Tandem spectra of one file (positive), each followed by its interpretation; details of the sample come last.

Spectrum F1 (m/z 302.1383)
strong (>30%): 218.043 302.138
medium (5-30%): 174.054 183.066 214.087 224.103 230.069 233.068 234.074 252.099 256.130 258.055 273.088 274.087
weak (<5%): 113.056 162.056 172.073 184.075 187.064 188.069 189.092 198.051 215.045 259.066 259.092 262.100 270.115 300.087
Tentative composition C17H20NO4+. Confidence 0.82. Eluted at 3.3 min.
Structure candidates for C17H19NO4 [M+H]+, most likely first: Montanine, COC1C=C2C3CN(Cc4cc5c(cc43)OCO5)C2CC1O: 37% | COC1CC2C(=CC1O)C1CN2Cc2cc3c(cc21)OCO3: 5% | other: 58%
Peak formulas, by exact mass: 302.138 C17H20NO4+ precursor | 252.099 C16H14NO2+ | 234.074 C12H12NO4+ | 218.043 C11H8NO4+ | 214.087 C13H12NO2+ | 189.092 C12H13O2+ | 188.069 C11H10NO2+ | 184.075 C12H10NO+ | 183.066 C9H11O4+ | 174.054 C10H8NO2+ | 162.056 C9H8NO2+

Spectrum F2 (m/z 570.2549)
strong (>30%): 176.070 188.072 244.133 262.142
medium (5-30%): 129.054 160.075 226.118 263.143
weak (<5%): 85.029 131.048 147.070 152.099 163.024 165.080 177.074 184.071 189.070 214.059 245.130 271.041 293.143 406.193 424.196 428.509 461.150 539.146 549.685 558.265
C27H40NO12+; most likely C27H39NO12 as [M+H]+. No structure assigned. Confidence 0.94. Eluted at 3.4 min.
Peak formulas, by exact mass: 263.143 C19H19O+ | 262.142 C15H20NO3+ | 244.133 C15H18NO2+ | 189.070 C15H9+ | 188.072 C11H10NO2+ | 176.070 C10H10NO2+ | 160.075 C10H10NO+ | 129.054 C6H9O3+

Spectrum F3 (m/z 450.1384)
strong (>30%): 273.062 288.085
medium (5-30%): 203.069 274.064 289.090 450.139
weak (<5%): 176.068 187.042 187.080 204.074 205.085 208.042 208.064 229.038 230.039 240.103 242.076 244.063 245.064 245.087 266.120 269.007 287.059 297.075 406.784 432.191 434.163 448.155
C21H24NO10+; most likely C21H23NO10 as [M+H]+. No structure assigned. Confidence 0.91. Eluted at 3.2 min.
Peak formulas, by exact mass: 450.139 C21H24NO10+ precursor | 288.085 C15H14NO5+ | 273.062 C11H13O8+ | 203.069 C12H11O3+

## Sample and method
Organism or sample type: Citrus sinensis
Mass spectrometer: maXis 4G
Preparation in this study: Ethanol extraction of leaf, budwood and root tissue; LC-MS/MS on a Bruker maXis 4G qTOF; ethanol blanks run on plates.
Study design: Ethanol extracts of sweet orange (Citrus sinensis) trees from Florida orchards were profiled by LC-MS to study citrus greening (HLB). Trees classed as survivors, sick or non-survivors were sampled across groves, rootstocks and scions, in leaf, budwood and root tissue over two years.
Setting: orchard grove
Material: Roots
Disease rating: 3.5
Strain: Valencia scion
Genotype: rootstock Swingle
Extract: ethanol
Title: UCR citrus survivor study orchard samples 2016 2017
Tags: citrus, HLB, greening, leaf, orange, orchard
